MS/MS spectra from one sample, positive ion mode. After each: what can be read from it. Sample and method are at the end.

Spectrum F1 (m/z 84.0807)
strong (>30%): 56.0498 [C3H6N+] 84.0807 [C5H10N+ precursor]
medium (5-30%): 56.0523 65.9716 72.0163 73.0845
ID: Composition C5H10N+; not identified further. Possibly formed in the source. Estimated probability 1.00. Retention time: 405 s.

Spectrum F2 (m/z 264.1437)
strong (>30%): 200.1280 [C10H18NO3+] 228.1229 [C11H18NO4+] 246.1333 [C11H20NO5+]
medium (5-30%): 86.0964 [C5H12N+] 131.0576 132.1019 [C6H14NO2+] 182.1174 [C10H16NO2+] 218.1385 [C10H20NO4+] 264.1440 [C11H22NO6+ precursor]
weak (<5%): 88.0392 [C3H6NO2+] 154.0496 190.0709 [C7H12NO5+] 210.1122 [C11H16NO3+]
ID: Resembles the [M+H]+ spectrum of a known compound (CC(C)CC(NC(C=O)C(O)C(O)C(O)CO)C(=O)O, m/z 294.1547); the precursor differs by -CH2O. Formula C11H21NO6, [M+H]+. The scaffold is a hypothesis. Retention time: 402 s.

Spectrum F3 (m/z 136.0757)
strong (>30%): 91.0542 [C7H7+] 118.0650 [C8H8N+] 119.0491 [C8H7O+] 136.0756 [C8H10NO+ precursor]
medium (5-30%): 92.0494 [C6H6N+]
weak (<5%): 55.9346 56.0498 72.9373 76.9330 94.9433 108.0447 117.9595
ID: Composition C8H10NO+; not identified further. Possibly formed in the source. Estimated probability 1.00. Retention time: 402 s.

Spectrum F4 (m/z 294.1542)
strong (>30%): 86.0964 [C5H12N+]
medium (5-30%): 84.0808 [C5H10N+] 120.0808 [C8H10N+] 127.0390 [C6H7O3+] 129.1022 132.1019 [C6H14NO2+] 147.1127 173.0446 212.1283 [C11H18NO3+] 230.1384 [C11H20NO4+] 258.1328 [C12H20NO5+] 276.1442 [C12H22NO6+]
weak (<5%): 130.0863 [C6H12NO2+] 294.1534 [C12H24NO7+ precursor]
ID: Composition C12H24NO7+; not identified further. Estimated probability 1.00. Retention time: 402 s.

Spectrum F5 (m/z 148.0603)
strong (>30%): 84.0444 [C4H6NO+] 102.0550 [C4H8NO2+] 130.0499 [C5H8NO3+]
medium (5-30%): 148.0601 [C5H10NO4+ precursor]
weak (<5%): 56.0498 [C3H6N+] 88.0393
ID: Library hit: glutamic acid; C5H9NO4; [M+H]+; OC(=O)C(N)CCC(=O)O. Retention time: 393 s.

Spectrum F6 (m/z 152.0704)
strong (>30%): 110.0601 [C6H8NO+] 152.0705 [C8H10NO2+ precursor]
medium (5-30%): 107.0493 [C7H7O+] 107.9601
weak (<5%): 59.0731 60.0204 70.9713 79.9261 82.0653 [C5H8N+] 124.0755 [C7H10NO+] 134.0971
ID: Composition C8H10NO2+; not identified further. Estimated probability 1.00. Retention time: 386 s.

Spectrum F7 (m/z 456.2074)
strong (>30%): 86.0964 [C5H12N+] 276.1436 [C12H22NO6+]
medium (5-30%): 85.0283 [C4H5O2+] 127.0387 [C6H7O3+] 132.1020 [C6H14NO2+] 212.1285 [C11H18NO3+] 240.1231 [C12H18NO4+] 258.1337 [C12H20NO5+] 294.1547 [C12H24NO7+] 402.1743 420.1847 438.1959 [C18H32NO11+] 456.2126 [C18H34NO12+ precursor]
weak (<5%): 230.1383 [C11H20NO4+]
ID: Composition C18H34NO12+; not identified further. Estimated probability 1.00. Retention time: 390 s.

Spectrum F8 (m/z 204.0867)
strong (>30%): 60.0447 [C2H6NO+] 123.9716 126.0549 [C6H8NO2+] 138.0550 [C7H8NO2+] 144.0656 [C6H10NO3+] 167.9883 186.0759 [C8H12NO4+] 204.0854 [C8H14NO5+ precursor]
medium (5-30%): 84.0442 [C4H6NO+] 85.0284 [C4H5O2+] 120.0807 158.1173 162.0757 [C6H12NO4+] 168.0654 [C8H10NO3+]
ID: Composition C8H14NO5+; not identified further. Likely class: Organooxygen compounds. Estimated probability 1.00. Retention time: 390 s.

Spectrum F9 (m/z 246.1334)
strong (>30%): 200.1281 [C10H18NO3+] 228.1230 [C11H18NO4+] 246.1335 [C11H20NO5+ precursor]
medium (5-30%): 86.0964 [C5H12N+] 131.0577 147.1129 182.1177 [C10H16NO2+] 210.1126 [C11H16NO3+] 218.1387 [C10H20NO4+]
weak (<5%): 114.0550 115.0391 129.1023 132.1019 164.1071
ID: Composition C11H20NO5+; not identified further. Estimated probability 1.00. Retention time: 387 s.

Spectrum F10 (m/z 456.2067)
strong (>30%): 86.0963 [C5H12N+] 258.1334 [C12H20NO5+] 276.1440 [C12H22NO6+]
medium (5-30%): 85.0284 [C4H5O2+] 127.0390 [C6H7O3+] 132.1018 [C6H14NO2+] 210.1124 [C11H16NO3+] 230.1383 [C11H20NO4+] 248.1491 [C11H22NO5+] 294.1543 [C12H24NO7+] 438.1965 [C18H32NO11+]
weak (<5%): 144.1019 212.1275 392.1915 [C17H30NO9+]
ID: C18H34NO12+; most likely C18H33NO12 as [M+H]+. No structure assigned. Estimated probability 0.95. Retention time: 406 s.
Candidates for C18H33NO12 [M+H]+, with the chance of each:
CC(C)CC(NCC1(O)OCC(O)C(OC2OC(CO)C(O)C(O)C2O)C1O)C(=O)O 23%
CC(C)CC(NCC1(O)OC(CO)C(OC2OC(CO)C(O)C(O)C2O)C1O)C(=O)O 13%
other 64%

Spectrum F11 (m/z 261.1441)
strong (>30%): 86.0964 [C5H12N+]
medium (5-30%): 148.0603 [C5H10NO4+] 261.1439 [C11H21N2O5+ precursor]
weak (<5%): 69.0700 [C5H9+]
ID: Level 2: Leu-Glu | C11H20N2O5 | [M+H]+ | CC(C)CC(N)C(=O)NC(CCC(=O)O)C(=O)O The isomer Isoleucylglutamate (CCC(C)C(N)C(=O)NC(CCC(=O)O)C(=O)O) fits about as well. Retention time: 397 s.

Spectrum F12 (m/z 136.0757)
strong (>30%): 91.0542 [C7H7+] 119.0492 [C8H7O+] 136.0759 [C8H10NO+ precursor]
medium (5-30%): 92.0494 [C6H6N+] 108.0444 [C6H6NO+] 118.0650 [C8H8N+]
weak (<5%): 80.0497 107.0492 109.0651 117.9595
ID: Composition C8H10NO+; not identified further. Possibly formed in the source. Estimated probability 1.00. Retention time: 394 s.

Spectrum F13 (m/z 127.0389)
strong (>30%): 127.0390 [C6H7O3+ precursor]
medium (5-30%): 53.0390 [C4H5+] 69.0336 [C4H5O+] 71.0492 [C4H7O+] 81.0335 [C5H5O+] 97.0284 [C5H5O2+] 99.0440 [C5H7O2+] 109.0283 [C6H5O2+] 110.0236
weak (<5%): 55.0182 [C3H3O+] 55.0546 [C4H7+] 57.0338 [C3H5O+] 84.0444 85.0284 [C4H5O2+]
ID: Composition C6H7O3+; not identified further. Estimated probability 1.00. Retention time: 396 s.

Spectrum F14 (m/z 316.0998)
strong (>30%): 316.1001 [C11H19NNaO8+ precursor]
medium (5-30%): 226.0685 [C8H13NNaO5+] 244.0789 [C8H15NNaO6+]
weak (<5%): 83.0104 [C2H4NaO2+] 113.0209 [C3H6NaO3+] 148.0368 [C6H7NNaO2+] 208.0580 [C8H11NNaO4+] 298.0896 [C11H17NNaO7+]
ID: C11H19NO8, seen as [M+Na]+. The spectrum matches N-Acetylmuramic Acid, CC(=O)NC1C(O)OC(CO)C(O)C1OC(C)C(=O)O (MSI level 2). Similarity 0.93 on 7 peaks. Retention time: 384 s.

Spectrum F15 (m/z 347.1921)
strong (>30%): 187.1441 [C9H19N2O2+]
medium (5-30%): 86.0963 [C5H12N+] 133.0608 [C4H9N2O3+] 215.1390 [C10H19N2O3+]
weak (<5%): 74.0600 87.0553 101.0710 [C4H9N2O+] 143.1179 246.1448
ID: C14H27N4O6+; most likely C14H26N4O6 as [M+H]+. No structure assigned. Estimated probability 0.98. Retention time: 388 s.
Candidates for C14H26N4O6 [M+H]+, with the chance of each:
Thr-Leu-Asn, CC(C)CC(NC(=O)C(N)C(C)O)C(=O)NC(CC(N)=O)C(=O)O 12%
Thr-Ile-Asn, CCC(C)C(NC(=O)C(N)C(C)O)C(=O)NC(CC(N)=O)C(=O)O 3%
other 85%

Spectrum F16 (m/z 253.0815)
strong (>30%): 162.0548 [C9H8NO2+]
medium (5-30%): 74.0236 [C2H4NO2+] 94.0650 [C6H8N+] 116.0493 [C8H6N+] 120.0443 [C7H6NO+] 144.0443 [C9H6NO+] 146.0600 [C9H8NO+] 253.0814 [C11H13N2O5+ precursor]
weak (<5%): 137.0457 174.0548 217.0606 [C11H9N2O3+] 235.0708
ID: C11H13N2O5+; most likely C11H12N2O5 as [M+H]+. No structure assigned. Estimated probability 0.98. Retention time: 406 s.
Candidates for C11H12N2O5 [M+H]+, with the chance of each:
NC(CC(=O)Nc1ccccc1C(=O)O)C(=O)O (in silico) 11%
2-[(2-aminobenzoyl)amino]butanedioic acid, Nc1ccccc1C(=O)NC(CC(=O)O)C(=O)O 11%
2-amino-4-[2-(carboxyamino)phenyl]-4-oxobutanoic acid, NC(CC(=O)c1ccccc1NC(=O)O)C(=O)O 4%
other 74%

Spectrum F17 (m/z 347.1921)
strong (>30%): 147.0763 [C5H11N2O3+] 173.1283 [C8H17N2O2+]
medium (5-30%): 84.0442 [C4H6NO+] 86.0963 [C5H12N+] 101.0709 [C4H9N2O+] 106.0498 [C3H8NO3+] 130.0498 [C5H8NO3+] 196.1445 [C10H18N3O+] 197.1283 [C10H17N2O2+] 201.1230 [C9H17N2O3+] 214.1549 [C10H20N3O2+] 224.1395 [C11H18N3O2+] 225.1228 [C11H17N2O3+] 329.1814 [C14H25N4O5+]
ID: C14H27N4O6+; most likely C14H26N4O6 as [M+H]+. No structure assigned. Estimated probability 0.93. Retention time: 406 s.

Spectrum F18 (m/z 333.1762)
strong (>30%): 86.0964 [C5H12N+] 203.0661 [C7H11N2O5+] 220.0925 [C7H14N3O5+] 228.1341 [C10H18N3O3+]
medium (5-30%): 87.0552 [C3H7N2O+] 183.1128 [C9H15N2O2+] 200.1393 [C9H18N3O2+] 202.0819 [C7H12N3O4+] 211.1079 [C10H15N2O3+] 298.1395 [C13H20N3O5+] 315.1660 [C13H23N4O5+] 316.1500 [C13H22N3O6+] 333.1772 [C13H25N4O6+ precursor]
weak (<5%): 159.1127 [C7H15N2O2+]
ID: C13H25N4O6+; most likely C13H24N4O6 as [M+H]+. No structure assigned. Estimated probability 1.00. Retention time: 381 s.

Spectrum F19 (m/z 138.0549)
strong (>30%): 96.0444 [C5H6NO+] 138.0550 [C7H8NO2+ precursor]
medium (5-30%): 69.0336 [C4H5O+] 82.0652 [C5H8N+] 97.0284 [C5H5O2+] 110.0600 [C6H8NO+]
ID: Composition C7H8NO2+; not identified further. Possibly formed in the source. Estimated probability 1.00. Retention time: 387 s.

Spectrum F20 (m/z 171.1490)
strong (>30%): 72.0808 [C4H10N+] 89.0709 [C3H9N2O+] 171.1492 [C9H19N2O+ precursor]
medium (5-30%): 70.0652 [C4H8N+] 72.0445 [C3H6NO+] 112.0868 143.1180 [C7H15N2O+]
weak (<5%): 55.0545 [C4H7+] 83.0855 [C6H11+] 84.0808 [C5H10N+] 86.0963 129.1022 130.0858 167.1542
ID: C9H19N2O+; most likely C9H18N2O as [M+H]+. No structure assigned. Estimated probability 0.95. Retention time: 383 s.
Candidates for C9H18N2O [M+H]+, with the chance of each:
3-Cyclohexyl-1,1-dimethylurea, CN(C)C(=O)NC1CCCCC1 17%
other 83%

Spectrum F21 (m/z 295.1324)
strong (>30%): 86.0964 [C5H12N+] 182.0482 [C5H12NO4S+]
medium (5-30%): 295.1321 [C11H23N2O5S+ precursor]
weak (<5%): 69.0700
ID: C11H23N2O5S+; most likely C11H22N2O5S as [M+H]+. No structure assigned. Estimated probability 1.00. Retention time: 387 s.
Candidates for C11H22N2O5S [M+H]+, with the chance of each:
CC(C)CC(N)C(=O)NC(CCS(C)(=O)=O)C(=O)O (in silico) 15%
other 85%

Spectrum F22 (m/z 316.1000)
strong (>30%): 316.1005 [C11H19NNaO8+ precursor]
medium (5-30%): 226.0685 [C8H13NNaO5+] 244.0789 [C8H15NNaO6+]
weak (<5%): 70.0652 72.0809 83.0102 [C2H4NaO2+] 84.0809 113.0210 [C3H6NaO3+] 143.0319 [C4H8NaO4+] 148.0367 [C6H7NNaO2+] 196.0949 208.0577 [C8H11NNaO4+] 244.0532 298.0912
ID: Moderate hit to N-Acetylmuramic Acid, CC(=O)NC1C(O)OC(CO)C(O)C1OC(C)C(=O)O; C11H19NO8 as [M+Na]+. The formula is firmer than the structure. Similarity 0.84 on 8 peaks. Retention time: 392 s.

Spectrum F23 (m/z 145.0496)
strong (>30%): 71.0492 [C4H7O+] 85.0284 [C4H5O2+] 99.0441 [C5H7O2+] 127.0391 [C6H7O3+] 145.0497 [C6H9O4+ precursor]
medium (5-30%): 57.0338 [C3H5O+] 69.0336 [C4H5O+] 81.0335 [C5H5O+] 83.0127 84.9597 97.0286 [C5H5O2+] 116.9662 121.9661 122.0192
ID: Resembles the [M+H-H2O]+ spectrum of Monomethyl glutaric acid (COC(=O)CCCC(=O)O, m/z 129.0546); the precursor differs by +O. Ion formula C6H9O4+. The scaffold is a hypothesis. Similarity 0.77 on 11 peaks. Retention time: 393 s.

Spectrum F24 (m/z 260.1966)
strong (>30%): 129.1022 [C6H13N2O+] 144.1019 [C7H14NO2+] 161.1284 [C7H17N2O2+] 260.1966 [C12H26N3O3+ precursor]
medium (5-30%): 72.0808 [C4H10N+] 84.0807 [C5H10N+] 86.0964 [C5H12N+]
weak (<5%): 147.0765 157.1336 185.1285 228.1704 [C11H22N3O2+] 242.1857 [C12H24N3O2+] 243.1700
ID: C12H26N3O3+; most likely C12H25N3O3 as [M+H]+. No structure assigned. Estimated probability 0.96. Retention time: 399 s.

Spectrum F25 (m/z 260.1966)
strong (>30%): 86.0964 [C5H12N+] 129.1022 [C6H13N2O+] 147.1128 [C6H15N2O2+] 260.1967 [C12H26N3O3+ precursor]
medium (5-30%): 84.0808 [C5H10N+] 130.0863 [C6H12NO2+] 242.1862 [C12H24N3O2+]
weak (<5%): 101.1073 143.1181 243.1696
ID: Composition C12H26N3O3+; not identified further. Likely class: Carboxylic acids and derivatives. Estimated probability 1.00. Retention time: 384 s.

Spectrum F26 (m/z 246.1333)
strong (>30%): 86.0964 [C5H12N+] 200.1280 [C10H18NO3+] 228.1228 [C11H18NO4+] 246.1332 [C11H20NO5+ precursor]
medium (5-30%): 131.0577 154.0498 182.1175 [C10H16NO2+] 190.0709 [C7H12NO5+] 210.1122 [C11H16NO3+] 218.1385 [C10H20NO4+]
weak (<5%): 87.0314 88.0392 [C3H6NO2+] 132.1017 [C6H14NO2+] 164.1070 [C10H14NO+]
ID: Composition C11H20NO5+; not identified further. Likely class: Carboxylic acids and derivatives. Estimated probability 1.00. Retention time: 402 s.

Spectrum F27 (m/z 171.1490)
strong (>30%): 72.0808 [C4H10N+] 86.0964 [C5H12N+] 89.0709 [C3H9N2O+] 171.1491 [C9H19N2O+ precursor]
medium (5-30%): 72.0444 [C3H6NO+] 75.0553 [C2H7N2O+] 83.0854 [C6H11+] 125.0147 143.1179 [C7H15N2O+]
weak (<5%): 55.0545 [C4H7+] 70.0652 [C4H8N+] 112.0758 [C6H10NO+] 113.0886 153.0099
ID: C9H19N2O+; most likely C9H18N2O as [M+H]+. No structure assigned. Estimated probability 0.96. Retention time: 401 s.
Candidates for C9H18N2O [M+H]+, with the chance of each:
3-Cyclohexyl-1,1-dimethylurea, CN(C)C(=O)NC1CCCCC1 17%
other 83%

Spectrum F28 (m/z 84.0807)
strong (>30%): 56.0497 [C3H6N+] 84.0808 [C5H10N+ precursor]
medium (5-30%): 58.0405 71.0525 77.0982
ID: Composition C5H10N+; not identified further. Possibly formed in the source. Estimated probability 1.00. Retention time: 398 s.

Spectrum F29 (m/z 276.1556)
strong (>30%): 86.0964 [C5H12N+] 143.1179 [C7H15N2O+]
medium (5-30%): 75.0553 [C2H7N2O+] 84.0807 [C5H10N+] 127.0390 [C6H7O3+] 129.1020 [C6H13N2O+] 132.1018 [C6H14NO2+] 138.0550 [C7H8NO2+] 147.1128 [C6H15N2O2+] 171.1128 [C8H15N2O2+] 230.1390 258.1455 [C11H20N3O4+]
weak (<5%): 126.0550 [C6H8NO2+] 240.1346 [C11H18N3O3+]
ID: C11H22N3O5+; most likely C11H21N3O5 as [M+H]+. No structure assigned. Likely class: Polypeptides. Estimated probability 0.98. Retention time: 402 s.

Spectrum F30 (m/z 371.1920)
strong (>30%): 70.0652 [C4H8N+] 141.1023 [C7H13N2O+] 169.0972 [C8H13N2O2+] 203.1026 [C8H15N2O4+] 300.1554 [C13H22N3O5+]
medium (5-30%): 175.1190 [C6H15N4O2+] 371.1929 [C16H27N4O6+ precursor]
weak (<5%): 86.0964 104.1069 [C5H14NO+] 126.0549 184.0735 195.1131 258.1082 266.1505 [C13H20N3O3+]
ID: C16H27N4O6+; most likely C16H26N4O6 as [M+H]+. No structure assigned. Estimated probability 1.00. Retention time: 392 s.
Candidates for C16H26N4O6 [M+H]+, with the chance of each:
CC(N)C(=O)N1CCCC1C(=O)N1CCCC1C(=O)NC(CO)C(=O)O (in silico) 24%
other 76%

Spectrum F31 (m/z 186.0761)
strong (>30%): 126.0550 [C6H8NO2+] 138.0550 [C7H8NO2+] 144.0656 [C6H10NO3+] 186.0759 [C8H12NO4+ precursor]
medium (5-30%): 84.0445 [C4H6NO+] 96.0444 [C5H6NO+] 98.0601 [C5H8NO+] 140.0706 [C7H10NO2+] 168.0656 [C8H10NO3+]
weak (<5%): 60.0446 97.0285 109.0285 114.0550 127.0390 [C6H7O3+]
ID: Composition C8H12NO4+; not identified further. Estimated probability 1.00. Retention time: 387 s.

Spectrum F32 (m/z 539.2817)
strong (>30%): 244.1288 [C10H18N3O4+] 341.1814 [C15H25N4O5+]
medium (5-30%): 70.0650 [C4H8N+] 147.0764 [C5H11N2O3+] 171.1126 [C8H15N2O2+] 195.1126 [C10H15N2O2+] 199.1076 [C9H15N2O3+] 278.1495 [C14H20N3O3+] 296.1599 [C14H22N3O4+] 438.2341 [C20H32N5O6+] 539.2816 [C24H39N6O8+ precursor]
weak (<5%): 74.0599 126.0549
ID: C24H39N6O8+; most likely C24H38N6O8 as [M+H]+. No structure assigned. Estimated probability 1.00. Retention time: 407 s.
Candidates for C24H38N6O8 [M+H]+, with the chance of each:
CC(O)C(N)C(=O)N1CCCC1C(=O)N1CCCC1C(=O)N1CCCC1C(=O)NC(CCC(N)=O)C(=O)O (in silico) 20%
other 80%

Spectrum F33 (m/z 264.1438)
strong (>30%): 200.1281 [C10H18NO3+] 228.1229 [C11H18NO4+] 246.1334 [C11H20NO5+]
medium (5-30%): 86.0963 [C5H12N+] 131.0578 132.1018 [C6H14NO2+] 182.1174 [C10H16NO2+] 190.0710 [C7H12NO5+] 218.1385 [C10H20NO4+] 264.1443 [C11H22NO6+ precursor]
weak (<5%): 88.0392 [C3H6NO2+] 128.1069 [C7H14NO+] 154.0499 210.1123 [C11H16NO3+]
ID: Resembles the [M+H]+ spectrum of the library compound (CC(C)CC(NC(C=O)C(O)C(O)C(O)CO)C(=O)O, m/z 294.1547); the precursor differs by -CH2O. That gives C11H21NO6 ([M+H]+). The scaffold is a hypothesis. Retention time: 395 s.

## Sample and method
Sample origin: Homo sapiens
Method: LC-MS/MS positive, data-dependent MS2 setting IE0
Material: vaginal fluid
Dataset: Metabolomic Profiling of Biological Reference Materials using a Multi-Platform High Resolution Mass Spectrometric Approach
